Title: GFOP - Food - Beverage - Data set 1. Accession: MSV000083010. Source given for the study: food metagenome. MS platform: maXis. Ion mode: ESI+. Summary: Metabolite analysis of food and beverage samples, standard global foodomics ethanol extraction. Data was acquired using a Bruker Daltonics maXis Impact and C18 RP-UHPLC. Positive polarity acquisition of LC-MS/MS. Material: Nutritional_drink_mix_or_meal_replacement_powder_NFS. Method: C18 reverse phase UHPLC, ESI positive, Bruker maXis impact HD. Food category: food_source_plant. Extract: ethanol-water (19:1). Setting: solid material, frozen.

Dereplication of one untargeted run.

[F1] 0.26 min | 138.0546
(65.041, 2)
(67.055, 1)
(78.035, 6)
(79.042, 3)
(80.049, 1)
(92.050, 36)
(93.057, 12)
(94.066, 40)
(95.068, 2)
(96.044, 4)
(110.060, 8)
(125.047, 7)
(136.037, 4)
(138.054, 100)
Ion formula C7H8NO2+; adduct and structure open. Likely class: Pyridines and derivatives.
Fragment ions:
  m/z 78.035 C5H4N+ loss of C2H4O2
  m/z 92.050 C6H6N+ loss of CH2O2
  m/z 93.057 C6H7N+•
  m/z 94.066 C6H8N+ loss of CO2
  m/z 96.044 C5H6NO+ loss of C2H2O
  m/z 110.060 C6H8NO+ loss of CO
  m/z 125.047 C6H7NO2+•
  m/z 138.054 precursor

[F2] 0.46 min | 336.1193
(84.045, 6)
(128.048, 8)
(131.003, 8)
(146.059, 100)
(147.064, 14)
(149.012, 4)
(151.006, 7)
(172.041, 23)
Ion formula C15H18N3O6+; adduct and structure open.
Fragment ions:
  m/z 84.045 C4H6NO+
  m/z 146.059 C9H8NO+

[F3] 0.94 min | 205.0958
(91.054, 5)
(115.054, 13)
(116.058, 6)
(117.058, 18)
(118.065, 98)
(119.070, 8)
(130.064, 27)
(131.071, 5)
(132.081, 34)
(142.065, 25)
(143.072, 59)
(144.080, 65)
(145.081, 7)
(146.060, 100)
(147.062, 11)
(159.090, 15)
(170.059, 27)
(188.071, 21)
[M+H]+ of Tryptophan (C11H12N2O2); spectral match. NC(Cc1c[nH]c2ccccc12)C(=O)O. Compound class: Indoles and derivatives.
Fragment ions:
  m/z 91.054 C7H7+
  m/z 115.054 C9H7+ loss of C2H6N2O2
  m/z 117.058 C8H7N+•
  m/z 118.065 C8H8N+ (piece *c1c[nH]c2ccccc12)
  m/z 130.064 C9H8N+ indolylmethyl (quinolinium)
  m/z 132.081 C9H10N+ (piece *Cc1c[nH]c2ccccc12)
  m/z 142.065 C10H8N+ loss of CH5NO2
  m/z 143.072 C10H9N+•
  m/z 144.080 C10H10N+ loss of CH3NO2
  m/z 146.060 C9H8NO+ loss of C2H5NO
  m/z 188.071 C11H10NO2+ loss of NH3

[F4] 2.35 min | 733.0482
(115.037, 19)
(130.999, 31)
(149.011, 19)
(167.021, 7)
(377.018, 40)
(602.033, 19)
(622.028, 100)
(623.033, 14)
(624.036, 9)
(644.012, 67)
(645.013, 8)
No confident match or formula.

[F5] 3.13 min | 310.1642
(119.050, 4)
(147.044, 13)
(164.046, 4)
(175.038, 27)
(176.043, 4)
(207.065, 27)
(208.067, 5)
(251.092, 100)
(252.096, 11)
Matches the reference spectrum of Sinapine. Formula C16H24NO5, ion [M]+, structure COc1cc(C=CC(=O)OCC[N+](C)(C)C)cc(OC)c1O. Belongs to Cinnamic acids and derivatives.
Fragment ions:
  m/z 119.050 C8H7O+
  m/z 147.044 C9H7O2+ coumaroyl acylium
  m/z 207.065 C11H11O4+ (piece *C(=O)C=Cc1cc(OC)c(O)c(OC)c1)
  m/z 251.092 C13H15O5+ (piece *CCOC(=O)C=Cc1cc(OC)c(O)c(OC)c1)

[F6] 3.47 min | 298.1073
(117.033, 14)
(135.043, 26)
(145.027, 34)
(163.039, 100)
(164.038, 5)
Ion formula C17H16NO4+; adduct and structure open.
Fragment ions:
  m/z 117.033 C8H5O+
  m/z 135.043 C8H7O2+
  m/z 145.027 C9H5O2+
  m/z 163.039 C9H7O3+

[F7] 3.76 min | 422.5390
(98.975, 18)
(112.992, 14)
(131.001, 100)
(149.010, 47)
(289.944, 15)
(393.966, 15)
No annotation.

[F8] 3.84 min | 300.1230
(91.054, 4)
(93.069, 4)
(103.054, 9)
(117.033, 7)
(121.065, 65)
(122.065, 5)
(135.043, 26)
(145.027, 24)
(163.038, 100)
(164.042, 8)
[M+H]+ of n-trans-caffeoyltyramine (C17H17NO4); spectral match. O=C(C=Cc1ccc(O)c(O)c1)NCCc1ccc(O)cc1 A positional isomer or stereoisomer could give the same spectrum. Class: Cinnamic acids and derivatives.
Fragment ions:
  m/z 91.054 C7H7+ benzyl/tropylium
  m/z 93.069 C7H9+
  m/z 103.054 C8H7+
  m/z 117.033 C8H5O+
  m/z 121.065 C8H9O+ (piece *CCc1ccc(O)cc1)
  m/z 163.038 C9H7O3+ caffeoyl acylium

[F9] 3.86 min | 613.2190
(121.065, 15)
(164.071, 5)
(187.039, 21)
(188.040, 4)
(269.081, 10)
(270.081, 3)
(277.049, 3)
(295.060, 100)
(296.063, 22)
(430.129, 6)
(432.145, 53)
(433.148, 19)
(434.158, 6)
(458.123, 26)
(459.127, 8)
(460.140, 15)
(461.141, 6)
Ion C34H33N2O9+, likely [M+H]+ of C34H32N2O9; structure open.
Structure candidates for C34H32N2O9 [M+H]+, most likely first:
  0.06 O=C(NCCc1ccc(O)cc1)C1=Cc2cc(O)c(O)cc2C(c2ccc(O)c(O)c2)C1C(=O)NCC(O)c1ccc(O)cc1 (in silico)
  0.05 O=C(NCC(O)c1ccc(O)cc1)C1=Cc2cc(O)c(O)cc2C(c2ccc(O)c(O)c2)C1C(=O)NCCc1ccc(O)cc1 (in silico)
  0.89 something else
Fragment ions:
  m/z 121.065 C8H9O+
  m/z 164.071 C9H10NO2+
  m/z 187.039 C11H7O3+
  m/z 269.081 C16H13O4+
  m/z 295.060 C17H11O5+
  m/z 430.129 C25H20NO6+
  m/z 432.145 C25H22NO6+
  m/z 434.158 C25H24NO6+
  m/z 458.123 C26H20NO7+
  m/z 460.140 C26H22NO7+

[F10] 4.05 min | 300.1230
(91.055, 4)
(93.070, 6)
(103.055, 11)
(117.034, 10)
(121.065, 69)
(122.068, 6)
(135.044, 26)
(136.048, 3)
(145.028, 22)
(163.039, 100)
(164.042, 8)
C17H17NO4, seen as [M+H]+. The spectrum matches n-trans-caffeoyltyramine, O=C(C=Cc1ccc(O)c(O)c1)NCCc1ccc(O)cc1 (MSI level 2). Class: Cinnamic acids and derivatives.
Fragment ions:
  m/z 91.055 C7H7+ benzyl/tropylium
  m/z 93.070 C7H9+
  m/z 103.055 C8H7+
  m/z 117.034 C8H5O+
  m/z 121.065 C8H9O+ (piece *CCc1ccc(O)cc1)
  m/z 135.044 C8H7O2+ (piece *C=Cc1ccc(O)c(O)c1)
  m/z 145.028 C9H5O2+
  m/z 163.039 C9H7O3+ caffeoyl acylium

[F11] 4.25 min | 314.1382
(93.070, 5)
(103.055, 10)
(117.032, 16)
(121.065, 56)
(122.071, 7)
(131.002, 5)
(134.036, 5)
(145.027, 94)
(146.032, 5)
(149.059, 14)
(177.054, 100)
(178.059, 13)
[M+H]+ of feruloyltyramine (C18H19NO4); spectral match. COc1cc(C=CC(=O)NCCc2ccc(O)cc2)ccc1O. Belongs to Phenols.
Fragment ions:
  m/z 93.070 C7H9+
  m/z 121.065 C8H9O+ (piece *CCc1ccc(O)cc1)
  m/z 149.059 C9H9O2+ (piece *C=Cc1ccc(O)c(OC)c1)
  m/z 177.054 C10H9O3+ feruloyl acylium

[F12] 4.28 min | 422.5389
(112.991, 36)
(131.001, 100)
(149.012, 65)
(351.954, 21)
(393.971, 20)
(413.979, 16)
Unassigned.

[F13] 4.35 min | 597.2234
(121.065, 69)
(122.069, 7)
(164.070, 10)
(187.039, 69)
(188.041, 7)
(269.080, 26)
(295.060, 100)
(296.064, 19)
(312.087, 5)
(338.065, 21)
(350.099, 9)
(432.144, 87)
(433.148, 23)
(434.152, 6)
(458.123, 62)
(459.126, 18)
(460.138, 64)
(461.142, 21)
Ion C34H33N2O8+, likely [M+H]+ of C34H32N2O8; structure open.
Structure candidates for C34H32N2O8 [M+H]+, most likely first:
  0.52 Cannabisin B, O=C(NCCc1ccc(O)cc1)C1=Cc2cc(O)c(O)cc2C(c2ccc(O)c(O)c2)C1C(=O)NCCc1ccc(O)cc1
  0.05 O=C(C=C1c2ccc(O)c(O)c2C(c2ccc(O)c(O)c2)C1C(=O)NCCc1ccc(O)cc1)NCCc1ccc(O)cc1
  0.04 O=C(C=C1c2cc(O)c(O)cc2C(c2ccc(O)c(O)c2)C1C(=O)NCCc1ccc(O)cc1)NCCc1ccc(O)cc1
  0.03 O=C(NCCc1ccc(O)cc1)C1C(=Cc2ccc(O)c(O)c2)C(=O)N(CCc2ccc(O)cc2)C1c1ccc(O)c(O)c1
  0.36 something else
Fragment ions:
  m/z 121.065 C8H9O+
  m/z 164.070 C9H10NO2+
  m/z 187.039 C11H7O3+
  m/z 269.080 C16H13O4+
  m/z 295.060 C17H11O5+
  m/z 312.087 C17H14NO5+
  m/z 338.065 C18H12NO6+
  m/z 432.144 C25H22NO6+
  m/z 458.123 C26H20NO7+
  m/z 460.138 C26H22NO7+

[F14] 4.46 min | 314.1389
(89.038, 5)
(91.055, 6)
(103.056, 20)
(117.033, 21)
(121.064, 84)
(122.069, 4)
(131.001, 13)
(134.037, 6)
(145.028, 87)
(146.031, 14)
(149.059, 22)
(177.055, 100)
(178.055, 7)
feruloyltyramine, C18H19NO4, [M+H]+, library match (level 2). SMILES COc1cc(C=CC(=O)NCCc2ccc(O)cc2)ccc1O. Belongs to Benzenoids / Phenols.
Fragment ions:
  m/z 89.038 C7H5+
  m/z 91.055 C7H7+ benzyl/tropylium
  m/z 117.033 C8H5O+
  m/z 121.064 C8H9O+ (piece *CCc1ccc(O)cc1)
  m/z 145.028 C9H5O2+
  m/z 149.059 C9H9O2+ (piece *C=Cc1ccc(O)c(OC)c1)
  m/z 177.055 C10H9O3+ feruloyl acylium

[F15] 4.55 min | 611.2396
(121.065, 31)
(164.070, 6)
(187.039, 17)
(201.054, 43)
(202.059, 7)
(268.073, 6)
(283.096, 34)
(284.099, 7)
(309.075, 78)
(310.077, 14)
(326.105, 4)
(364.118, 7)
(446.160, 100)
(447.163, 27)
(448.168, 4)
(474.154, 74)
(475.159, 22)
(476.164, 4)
Ion C35H35N2O8+, likely [M+H]+ of C35H34N2O8; structure open.
Fragment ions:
  m/z 121.065 C8H9O+
  m/z 164.070 C9H10NO2+
  m/z 187.039 C11H7O3+
  m/z 201.054 C12H9O3+
  m/z 283.096 C17H15O4+
  m/z 309.075 C18H13O5+
  m/z 364.118 C21H18NO5+
  m/z 446.160 C26H24NO6+
  m/z 474.154 C27H24NO7+

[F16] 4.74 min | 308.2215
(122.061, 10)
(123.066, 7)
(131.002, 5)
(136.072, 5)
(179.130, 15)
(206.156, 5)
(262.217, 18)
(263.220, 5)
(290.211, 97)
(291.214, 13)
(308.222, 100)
Ion C18H30NO3+, likely [M+H]+ of C18H29NO3; structure open.
Structure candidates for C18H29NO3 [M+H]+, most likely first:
  0.06 1-hydroxy-12-(5-hydroxy-6-methylpyridin-2-yl)dodecan-6-one, Cc1nc(CCCCCCC(=O)CCCCCO)ccc1O
  0.04 12-(4-hydroxyanilino)dodecanoic acid, O=C(O)CCCCCCCCCCCNc1ccc(O)cc1
  0.03 O=C(O)CC1(CN2CC3(CCCCC3)CC2=O)CCCCC1
  0.87 something else
Fragment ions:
  m/z 122.061 C7H8NO+
  m/z 179.130 C11H17NO+•
  m/z 262.217 C17H28NO+ loss of CH2O2
  m/z 290.211 C18H28NO2+ loss of H2O
  m/z 308.222 precursor

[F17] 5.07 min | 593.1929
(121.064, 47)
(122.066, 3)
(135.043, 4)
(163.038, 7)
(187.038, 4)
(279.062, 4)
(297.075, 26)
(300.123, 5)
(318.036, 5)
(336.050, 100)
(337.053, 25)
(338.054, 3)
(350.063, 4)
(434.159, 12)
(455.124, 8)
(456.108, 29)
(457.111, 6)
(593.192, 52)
Ion C34H29N2O8+, likely [M+H]+ of C34H28N2O8; structure open.
Structure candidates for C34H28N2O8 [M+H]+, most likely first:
  0.11 O=C(NCCc1ccc(O)cc1)c1cc2ccc(O)c3c2c(c1C(=O)NCCc1ccc(O)cc1)-c1cc(O)c(O)cc1O3 (in silico)
  0.04 O=C1C=CC(c2c(C(=O)NCCc3ccc(O)cc3)c(C(=O)NCCc3ccc(O)cc3)cc3cc(O)c(O)cc23)=CC1=O (in silico)
  0.85 something else
Fragment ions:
  m/z 121.064 C8H9O+
  m/z 163.038 C9H7O3+
  m/z 187.038 C11H7O3+
  m/z 297.075 C17H13O5+
  m/z 300.123 C17H18NO4+
  m/z 336.050 C18H10NO6+
  m/z 434.159 C25H24NO6+
  m/z 455.124 C26H19N2O6+
  m/z 456.108 C26H18NO7+
  m/z 593.192 precursor

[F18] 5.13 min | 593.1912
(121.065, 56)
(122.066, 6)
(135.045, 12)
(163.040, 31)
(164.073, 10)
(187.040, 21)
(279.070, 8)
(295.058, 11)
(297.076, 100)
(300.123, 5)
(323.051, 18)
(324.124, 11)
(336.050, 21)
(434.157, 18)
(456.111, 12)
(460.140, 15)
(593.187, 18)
Ion C34H29N2O8+, likely [M+H]+ of C34H28N2O8; structure open.
Structure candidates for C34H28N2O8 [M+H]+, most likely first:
  0.11 O=C(NCCc1ccc(O)cc1)c1cc2ccc(O)c3c2c(c1C(=O)NCCc1ccc(O)cc1)-c1cc(O)c(O)cc1O3 (in silico)
  0.04 O=C1C=CC(c2c(C(=O)NCCc3ccc(O)cc3)c(C(=O)NCCc3ccc(O)cc3)cc3cc(O)c(O)cc23)=CC1=O (in silico)
  0.85 something else
Fragment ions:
  m/z 121.065 C8H9O+
  m/z 163.040 C9H7O3+
  m/z 187.040 C11H7O3+
  m/z 297.076 C17H13O5+
  m/z 300.123 C17H18NO4+
  m/z 323.051 C13H11N2O8+
  m/z 324.124 C19H18NO4+
  m/z 336.050 C18H10NO6+
  m/z 456.111 C29H16N2O4+•
  m/z 460.140 C26H22NO7+
  m/z 593.187 precursor

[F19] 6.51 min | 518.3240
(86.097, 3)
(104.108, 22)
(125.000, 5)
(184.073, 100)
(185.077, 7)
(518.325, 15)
Lipid: LPC 18:3 (C26H48NO7P, [M+H]+).
Fragment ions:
  m/z 104.108 C5H14NO+
  m/z 125.000 C2H6O4P+
  m/z 184.073 C5H15NO4P+
  m/z 518.325 precursor

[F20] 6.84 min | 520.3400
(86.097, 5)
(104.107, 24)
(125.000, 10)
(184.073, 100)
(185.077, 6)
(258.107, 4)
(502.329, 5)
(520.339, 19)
Level 3: LPC 18:2 | C26H50NO7P | [M+H]+.
Fragment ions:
  m/z 86.097 C5H12N+
  m/z 104.107 C5H14NO+
  m/z 125.000 C2H6O4P+
  m/z 184.073 C5H15NO4P+
  m/z 502.329 C26H49NO6P+ loss of H2O
  m/z 520.339 precursor

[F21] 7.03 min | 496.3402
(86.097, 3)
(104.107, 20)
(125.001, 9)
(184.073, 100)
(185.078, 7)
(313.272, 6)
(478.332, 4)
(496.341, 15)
[M+H]+ of LPC 16:0, C24H50NO7P (rule-based lipid annotation).
Fragment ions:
  m/z 104.107 C5H14NO+
  m/z 184.073 C5H15NO4P+
  m/z 313.272 C19H37O3+
  m/z 496.341 precursor

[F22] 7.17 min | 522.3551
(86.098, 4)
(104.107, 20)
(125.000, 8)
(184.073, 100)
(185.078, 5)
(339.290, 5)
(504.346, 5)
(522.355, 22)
Lipid: LPC 18:1 (C26H52NO7P, [M+H]+).
Fragment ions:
  m/z 104.107 C5H14NO+
  m/z 125.000 C2H6O4P+
  m/z 184.073 C5H15NO4P+
  m/z 339.290 C21H39O3+
  m/z 504.346 C26H51NO6P+ loss of H2O
  m/z 522.355 precursor

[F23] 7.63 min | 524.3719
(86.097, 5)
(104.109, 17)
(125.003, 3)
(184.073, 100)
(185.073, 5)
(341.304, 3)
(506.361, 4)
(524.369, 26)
Ion formula C26H55NO7P+; adduct and structure open. Likely class: Glycerophospholipids.
Fragment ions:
  m/z 184.073 C5H15NO4P+
  m/z 506.361 C26H53NO6P+ loss of H2O
  m/z 524.369 precursor

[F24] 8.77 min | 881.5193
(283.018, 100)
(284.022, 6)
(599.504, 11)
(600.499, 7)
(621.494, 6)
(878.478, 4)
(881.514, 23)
Ion C45H79NaO13P+, likely [M+Na]+ of C45H79O13P; structure open. Likely class: Glycerophospholipids.
Fragment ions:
  m/z 283.018 C6H13NaO9P+
  m/z 599.504 C39H67O4+
  m/z 621.494 C34H69O9+
  m/z 881.514 precursor

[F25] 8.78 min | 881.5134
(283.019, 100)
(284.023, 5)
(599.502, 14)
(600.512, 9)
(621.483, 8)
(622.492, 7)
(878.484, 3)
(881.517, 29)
Ion C45H79NaO13P+, likely [M+Na]+ of C45H79O13P; structure open. Likely class: Glycerophospholipids.
Fragment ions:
  m/z 283.019 C6H13NaO9P+
  m/z 881.517 precursor

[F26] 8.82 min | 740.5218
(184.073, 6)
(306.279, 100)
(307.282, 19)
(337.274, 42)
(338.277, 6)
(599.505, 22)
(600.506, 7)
Ion formula C41H75NO8P+; adduct and structure open. Likely class: Glycerophospholipids.
Fragment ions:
  m/z 184.073 C5H15NO4P+
  m/z 306.279 C20H36NO+
  m/z 337.274 C21H37O3+
  m/z 599.505 C39H67O4+

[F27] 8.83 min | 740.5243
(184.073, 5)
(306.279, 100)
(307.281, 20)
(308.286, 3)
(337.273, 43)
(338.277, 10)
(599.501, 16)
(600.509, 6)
Ion formula C41H75NO8P+; adduct and structure open. Likely class: Glycerophospholipids.
Fragment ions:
  m/z 184.073 C5H15NO4P+
  m/z 306.279 C20H36NO+
  m/z 337.273 C21H37O3+
  m/z 599.501 C39H67O4+
  m/z 600.509 C35H71NO4P+

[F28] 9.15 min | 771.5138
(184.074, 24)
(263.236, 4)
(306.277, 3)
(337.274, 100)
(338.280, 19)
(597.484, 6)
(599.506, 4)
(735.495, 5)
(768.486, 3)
Ion formula probably C42H76O10P+.
Fragment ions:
  m/z 184.074 C9H12O4+•
  m/z 337.274 C21H37O3+
  m/z 599.506 C39H67O4+
  m/z 735.495 C42H72O8P+ loss of 2 H2O

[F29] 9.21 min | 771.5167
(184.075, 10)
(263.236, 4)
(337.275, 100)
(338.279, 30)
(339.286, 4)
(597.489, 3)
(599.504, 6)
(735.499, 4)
Ion formula probably C42H76O10P+.
Fragment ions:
  m/z 337.275 C21H37O3+
  m/z 599.504 C39H67O4+
